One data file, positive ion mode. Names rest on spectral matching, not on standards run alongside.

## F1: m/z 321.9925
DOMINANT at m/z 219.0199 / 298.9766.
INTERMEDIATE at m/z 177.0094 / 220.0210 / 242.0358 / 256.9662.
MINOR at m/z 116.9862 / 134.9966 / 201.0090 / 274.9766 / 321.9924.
No confident match or formula. Collision energy 27.5.

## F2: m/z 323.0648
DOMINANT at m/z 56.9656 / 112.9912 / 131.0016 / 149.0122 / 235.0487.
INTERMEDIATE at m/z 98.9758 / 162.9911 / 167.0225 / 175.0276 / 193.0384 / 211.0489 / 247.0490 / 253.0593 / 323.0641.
Unknown. Collision energy 27.5.

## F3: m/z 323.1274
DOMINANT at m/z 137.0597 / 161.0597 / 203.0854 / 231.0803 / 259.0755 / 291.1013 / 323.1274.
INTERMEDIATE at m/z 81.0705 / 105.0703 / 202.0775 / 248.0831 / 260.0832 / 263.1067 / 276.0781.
Composition C20H19O4+; not identified further. Collision energy 27.5.
Fragment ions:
  81.0705: C6H9+
  105.0703: C8H9+
  137.0597: C8H9O2+ loss of C12H10O2
  161.0597: C10H9O2+ loss of C10H10O2
  202.0775: C16H10+•
  203.0854: C16H11+ loss of C4H8O4
  231.0803: C17H11O+ loss of C3H8O3
  248.0831: C17H12O2+•
  259.0755: C18H11O2+ loss of C2H8O2
  260.0832: C18H12O2+•
  263.1067: C18H15O2+ loss of C2H4O2
  276.0781: C18H12O3+•
  291.1013: C19H15O3+ loss of CH4O
  323.1274: C20H19O4+ (precursor)

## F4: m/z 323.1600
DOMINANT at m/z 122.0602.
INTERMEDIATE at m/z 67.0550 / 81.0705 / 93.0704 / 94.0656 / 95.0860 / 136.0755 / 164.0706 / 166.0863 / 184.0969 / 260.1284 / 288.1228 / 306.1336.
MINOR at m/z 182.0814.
Composition C16H23N2O5+; not identified further. Collision energy 27.5.
Fragment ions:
  67.0550: C5H7+
  81.0705: C6H9+
  93.0704: C7H9+
  94.0656: C6H8N+
  95.0860: C7H11+
  122.0602: C7H8NO+
  136.0755: C8H10NO+ loss of C8H13NO4
  164.0706: C9H10NO2+ loss of C7H13NO3
  166.0863: C9H12NO2+ loss of C7H11NO3
  182.0814: C9H12NO3+ loss of C7H11NO2
  184.0969: C9H14NO3+ loss of C7H9NO2
  260.1284: C15H18NO3+ loss of CH5NO2
  288.1228: C16H18NO4+ loss of H2O + NH3
  306.1336: C16H20NO5+ loss of NH3

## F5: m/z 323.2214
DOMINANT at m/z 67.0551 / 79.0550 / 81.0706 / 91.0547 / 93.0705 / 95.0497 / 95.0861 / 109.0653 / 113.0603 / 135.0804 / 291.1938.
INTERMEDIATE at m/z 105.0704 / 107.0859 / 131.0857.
Composition C19H31O4+; not identified further. Collision energy 27.5.
Fragment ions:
  67.0551: C5H7+
  79.0550: C6H7+
  81.0706: C6H9+
  91.0547: C7H7+
  93.0705: C7H9+
  95.0497: C6H7O+
  95.0861: C7H11+
  105.0704: C8H9+
  107.0859: C8H11+
  109.0653: C7H9O+
  113.0603: C6H9O2+
  131.0857: C10H11+ loss of C9H20O4
  135.0804: C9H11O+ loss of C10H20O3

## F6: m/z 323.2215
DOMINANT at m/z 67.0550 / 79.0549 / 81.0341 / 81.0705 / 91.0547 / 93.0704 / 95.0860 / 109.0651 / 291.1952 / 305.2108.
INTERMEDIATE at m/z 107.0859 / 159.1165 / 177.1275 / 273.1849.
Composition C19H31O4+; not identified further. Collision energy 27.5.
Fragment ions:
  67.0550: C5H7+
  79.0549: C6H7+
  81.0341: C5H5O+
  81.0705: C6H9+
  91.0547: C7H7+
  93.0704: C7H9+
  95.0860: C7H11+
  107.0859: C8H11+
  109.0651: C7H9O+
  159.1165: C12H15+ loss of C7H16O4
  177.1275: C12H17O+ loss of C7H14O3
  273.1849: C18H25O2+ loss of CH6O2
  291.1952: C18H27O3+ loss of CH4O
  305.2108: C19H29O3+ loss of H2O

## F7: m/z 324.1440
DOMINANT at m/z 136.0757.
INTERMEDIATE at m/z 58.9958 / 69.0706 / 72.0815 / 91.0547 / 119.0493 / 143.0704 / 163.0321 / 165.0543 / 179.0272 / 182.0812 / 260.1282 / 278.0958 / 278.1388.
Ion C16H22NO6+, likely [M+H]+ of C16H21NO6; structure open. Class: Carboxylic acids and derivatives. Collision energy 27.5.
Chance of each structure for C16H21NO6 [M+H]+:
  O=C(O)CCCCCC(=O)NC(Cc1ccc(O)cc1)C(=O)O (in silico) (21%)
  something else (79%)
Fragment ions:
  69.0706: C5H9+
  72.0815: C4H10N+
  91.0547: C7H7+
  119.0493: C8H7O+
  136.0757: C8H10NO+ loss of C8H12O5
  143.0704: C7H11O3+ loss of C9H11NO3
  165.0543: C9H9O3+ loss of C7H13NO3
  182.0812: C9H12NO3+ loss of C7H10O3
  260.1282: C15H18NO3+ loss of CH2O2 + H2O
  278.1388: C15H20NO4+ loss of CH2O2

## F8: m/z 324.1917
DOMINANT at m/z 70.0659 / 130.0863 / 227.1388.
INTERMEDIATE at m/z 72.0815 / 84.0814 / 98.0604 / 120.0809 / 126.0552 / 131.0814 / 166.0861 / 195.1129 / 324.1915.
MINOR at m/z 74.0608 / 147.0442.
Ion C16H26N3O4+, likely [M+H]+ of C16H25N3O4; structure open. Collision energy 27.5.
Fragment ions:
  70.0659: C4H8N+
  72.0815: C4H10N+
  74.0608: C3H8NO+
  84.0814: C5H10N+
  98.0604: C5H8NO+
  120.0809: C8H10N+
  126.0552: C6H8NO2+ loss of C10H18N2O2
  130.0863: C6H12NO2+ loss of C10H14N2O2
  131.0814: C5H11N2O2+ loss of C11H15NO2
  147.0442: C9H7O2+ loss of C7H19N3O2
  166.0861: C9H12NO2+ loss of C7H14N2O2
  195.1129: C10H15N2O2+ loss of C6H11NO2
  227.1388: C11H19N2O3+ loss of C5H7NO
  324.1915: C16H26N3O4+ (precursor)

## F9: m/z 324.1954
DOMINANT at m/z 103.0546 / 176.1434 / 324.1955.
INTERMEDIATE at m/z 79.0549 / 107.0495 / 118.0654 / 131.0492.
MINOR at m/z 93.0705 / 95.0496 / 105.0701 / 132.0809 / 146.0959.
Composition C21H26NO2+; not identified further. Collision energy 27.5.
Fragment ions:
  79.0549: C6H7+
  103.0546: C8H7+
  105.0701: C8H9+
  107.0495: C7H7O+
  118.0654: C8H8N+
  131.0492: C9H7O+ loss of C12H19NO
  132.0809: C9H10N+ loss of C12H16O2
  146.0959: C10H12N+ loss of C11H14O2
  176.1434: C12H18N+ loss of C9H8O2
  324.1955: C21H26NO2+ (precursor)

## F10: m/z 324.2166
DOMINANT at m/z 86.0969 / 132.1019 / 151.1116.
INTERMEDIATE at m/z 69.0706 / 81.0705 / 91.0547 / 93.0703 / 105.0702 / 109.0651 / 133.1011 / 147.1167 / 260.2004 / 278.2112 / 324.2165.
C18H29NO4, seen as [M+H]+. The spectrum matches JA-L-Ile, CCC=CCC1C(=O)CCC1CC(=O)NC(C(=O)O)C(C)CC (MSI level 2). No standard was run, so an isomer is possible. Compound class: Organic acids and derivatives > Carboxylic acids and derivatives. Collision energy 27.5.
Fragment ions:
  69.0706: C5H9+
  81.0705: C6H9+
  86.0969: C5H12N+
  91.0547: C7H7+
  93.0703: C7H9+
  105.0702: C8H9+
  109.0651: C7H9O+
  132.1019: C6H14NO2+ loss of C12H16O2
  133.1011: C10H13+ loss of C8H17NO4
  147.1167: C11H15+ loss of C7H15NO4
  151.1116: C10H15O+ loss of C8H15NO3
  260.2004: C17H26NO+ loss of CH2O2 + H2O
  278.2112: C17H28NO2+ loss of CH2O2
  324.2165: C18H30NO4+ (precursor)

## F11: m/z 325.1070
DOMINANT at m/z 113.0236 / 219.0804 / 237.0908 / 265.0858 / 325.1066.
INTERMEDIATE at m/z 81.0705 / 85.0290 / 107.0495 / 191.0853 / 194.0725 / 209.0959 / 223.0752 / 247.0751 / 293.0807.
Composition C19H17O5+; not identified further. Collision energy 27.5.
Fragment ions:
  81.0705: C6H9+
  85.0290: C4H5O2+
  107.0495: C7H7O+
  113.0236: C5H5O3+
  191.0853: C15H11+ loss of C4H6O5
  194.0725: C14H10O+•
  209.0959: C15H13O+ loss of C4H4O4
  219.0804: C16H11O+ loss of C3H6O4
  223.0752: C15H11O2+ loss of C4H6O3
  237.0908: C16H13O2+ loss of C3H4O3
  247.0751: C17H11O2+ loss of C2H6O3
  265.0858: C17H13O3+ loss of C2H4O2
  293.0807: C18H13O4+ loss of CH4O
  325.1066: C19H17O5+ (precursor)

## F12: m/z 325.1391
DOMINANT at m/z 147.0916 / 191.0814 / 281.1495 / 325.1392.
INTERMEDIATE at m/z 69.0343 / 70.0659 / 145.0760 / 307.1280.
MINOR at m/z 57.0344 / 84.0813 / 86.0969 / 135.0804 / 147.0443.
Ion C15H21N2O6+, likely [M+H]+ of C15H20N2O6; structure open. Collision energy 27.5.
Chance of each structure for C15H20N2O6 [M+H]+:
  Quinoxalinedione + 2Methyl +, Cc1cc2[nH]c(=O)c(=O)n(CC(O)C(O)C(O)CO)c2cc1C (20%)
  Cc1cc2nc(C(=O)O)n(CC(O)C(O)C(O)CO)c2cc1C (in silico) (16%)
  something else (64%)
Fragment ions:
  57.0344: C3H5O+
  69.0343: C4H5O+
  70.0659: C4H8N+
  84.0813: C5H10N+
  86.0969: C5H12N+
  145.0760: C9H9N2+ loss of C6H12O6
  147.0916: C9H11N2+ loss of C6H10O6
  191.0814: C10H11N2O2+ loss of C5H10O4
  281.1495: C14H21N2O4+ loss of CO2
  325.1392: C15H21N2O6+ (precursor)

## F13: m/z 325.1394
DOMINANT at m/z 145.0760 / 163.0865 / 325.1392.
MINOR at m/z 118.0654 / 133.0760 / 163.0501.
Ion C15H21N2O6+, likely [M+H]+ of C15H20N2O6; structure open. Class: Organooxygen compounds. Collision energy 27.5.
Chance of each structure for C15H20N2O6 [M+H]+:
  Cc1ccc2nc(COC3OC(CO)C(O)C(O)C3O)[nH]c2c1 (in silico) (14%)
  something else (86%)
Fragment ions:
  118.0654: C8H8N+
  133.0760: C8H9N2+ loss of C7H12O6
  145.0760: C9H9N2+ loss of C6H12O6
  163.0865: C9H11N2O+ loss of C6H10O5
  325.1392: C15H21N2O6+ (precursor)

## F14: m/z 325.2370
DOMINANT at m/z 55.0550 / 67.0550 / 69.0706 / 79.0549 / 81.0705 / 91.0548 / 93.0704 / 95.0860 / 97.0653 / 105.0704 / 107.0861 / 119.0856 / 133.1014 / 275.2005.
Composition C19H33O4+; not identified further. Collision energy 27.5.
Fragment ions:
  55.0550: C4H7+
  67.0550: C5H7+
  69.0706: C5H9+
  79.0549: C6H7+
  81.0705: C6H9+
  91.0548: C7H7+
  93.0704: C7H9+
  95.0860: C7H11+
  97.0653: C6H9O+
  105.0704: C8H9+
  107.0861: C8H11+
  119.0856: C9H11+
  133.1014: C10H13+ loss of C9H20O4
  275.2005: C18H27O2+ loss of CH6O2

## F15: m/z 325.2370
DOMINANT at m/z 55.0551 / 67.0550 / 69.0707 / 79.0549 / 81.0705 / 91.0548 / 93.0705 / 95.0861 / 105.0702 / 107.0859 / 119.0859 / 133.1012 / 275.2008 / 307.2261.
Composition C19H33O4+; not identified further. Collision energy 27.5.
Fragment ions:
  55.0551: C4H7+
  67.0550: C5H7+
  69.0707: C5H9+
  79.0549: C6H7+
  81.0705: C6H9+
  91.0548: C7H7+
  93.0705: C7H9+
  95.0861: C7H11+
  105.0702: C8H9+
  107.0859: C8H11+
  119.0859: C9H11+
  133.1012: C10H13+ loss of C9H20O4
  275.2008: C18H27O2+ loss of CH6O2
  307.2261: C19H31O3+ loss of H2O

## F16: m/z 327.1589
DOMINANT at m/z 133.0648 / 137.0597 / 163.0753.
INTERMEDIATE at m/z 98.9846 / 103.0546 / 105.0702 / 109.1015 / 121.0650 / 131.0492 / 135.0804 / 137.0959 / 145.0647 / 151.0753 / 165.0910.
Composition C20H23O4+; not identified further. Collision energy 27.5.
Fragment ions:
  103.0546: C8H7+
  105.0702: C8H9+
  109.1015: C8H13+
  121.0650: C8H9O+
  131.0492: C9H7O+ loss of C11H16O3
  133.0648: C9H9O+ loss of C11H14O3
  135.0804: C9H11O+ loss of C11H12O3
  137.0597: C8H9O2+ loss of C12H14O2
  137.0959: C9H13O+ loss of C11H10O3
  145.0647: C10H9O+ loss of C10H14O3
  151.0753: C9H11O2+ loss of C11H12O2
  163.0753: C10H11O2+ loss of C10H12O2
  165.0910: C10H13O2+ loss of C10H10O2

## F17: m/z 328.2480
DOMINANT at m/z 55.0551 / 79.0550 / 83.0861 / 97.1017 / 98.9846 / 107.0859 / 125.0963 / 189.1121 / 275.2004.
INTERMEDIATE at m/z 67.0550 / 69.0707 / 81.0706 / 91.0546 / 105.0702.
Composition C18H34NO4+; not identified further. Collision energy 27.5.
Fragment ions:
  55.0551: C4H7+
  67.0550: C5H7+
  69.0707: C5H9+
  79.0550: C6H7+
  81.0706: C6H9+
  83.0861: C6H11+
  91.0546: C7H7+
  97.1017: C7H13+
  105.0702: C8H9+
  107.0859: C8H11+
  125.0963: C8H13O+
  189.1121: C9H17O4+ loss of C9H17N
  275.2004: C18H27O2+ loss of 2 H2O + NH3

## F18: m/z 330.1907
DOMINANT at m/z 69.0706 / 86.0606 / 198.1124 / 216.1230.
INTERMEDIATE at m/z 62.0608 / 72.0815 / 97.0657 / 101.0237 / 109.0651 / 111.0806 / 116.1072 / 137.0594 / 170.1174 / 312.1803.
Ion C16H28NO6+, likely [M+H]+ of C16H27NO6; structure open. Collision energy 27.5.
Fragment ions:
  62.0608: C2H8NO+
  69.0706: C5H9+
  72.0815: C4H10N+
  86.0606: C4H8NO+
  97.0657: C6H9O+
  101.0237: C4H5O3+
  109.0651: C7H9O+
  111.0806: C7H11O+
  116.1072: C6H14NO+
  137.0594: C8H9O2+ loss of C8H19NO4
  170.1174: C9H16NO2+ loss of C7H12O4
  198.1124: C10H16NO3+ loss of C6H12O3
  216.1230: C10H18NO4+ loss of C6H10O2
  312.1803: C16H26NO5+ loss of H2O

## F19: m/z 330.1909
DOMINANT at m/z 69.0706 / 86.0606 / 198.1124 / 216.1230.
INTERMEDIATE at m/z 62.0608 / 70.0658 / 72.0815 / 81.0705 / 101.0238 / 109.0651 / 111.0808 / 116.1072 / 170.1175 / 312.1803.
Ion C16H28NO6+, likely [M+H]+ of C16H27NO6; structure open. Collision energy 27.5.
Fragment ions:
  62.0608: C2H8NO+
  69.0706: C5H9+
  70.0658: C4H8N+
  72.0815: C4H10N+
  81.0705: C6H9+
  86.0606: C4H8NO+
  101.0238: C4H5O3+
  109.0651: C7H9O+
  111.0808: C7H11O+
  116.1072: C6H14NO+
  170.1175: C9H16NO2+ loss of C7H12O4
  198.1124: C10H16NO3+ loss of C6H12O3
  216.1230: C10H18NO4+ loss of C6H10O2
  312.1803: C16H26NO5+ loss of H2O

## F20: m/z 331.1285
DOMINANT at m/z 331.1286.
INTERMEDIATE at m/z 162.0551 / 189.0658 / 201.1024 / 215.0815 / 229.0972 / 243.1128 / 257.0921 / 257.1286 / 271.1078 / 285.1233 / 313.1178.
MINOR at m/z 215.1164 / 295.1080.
Composition C17H19N2O5+; not identified further. Collision energy 27.5.
Fragment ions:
  162.0551: C9H8NO2+ loss of C8H11NO3
  189.0658: C10H9N2O2+ loss of C7H10O3
  201.1024: C12H13N2O+ loss of C5H6O4
  215.0815: C12H11N2O2+ loss of C5H8O3
  229.0972: C13H13N2O2+ loss of C4H6O3
  243.1128: C14H15N2O2+ loss of C3H4O3
  257.0921: C14H13N2O3+ loss of C3H6O2
  257.1286: C15H17N2O2+ loss of C2H2O3
  271.1078: C15H15N2O3+ loss of C2H4O2
  285.1233: C16H17N2O3+ loss of CH2O2
  295.1080: C17H15N2O3+ loss of 2 H2O
  313.1178: C17H17N2O4+ loss of H2O
  331.1286: C17H19N2O5+ (precursor)

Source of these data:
Species named by the depositors: Vachellia farnesiana
Acquired on: Q Exactive
Dataset: Reference metabolome of Vachellia farnesiana, several tissues, redundant spectra removed
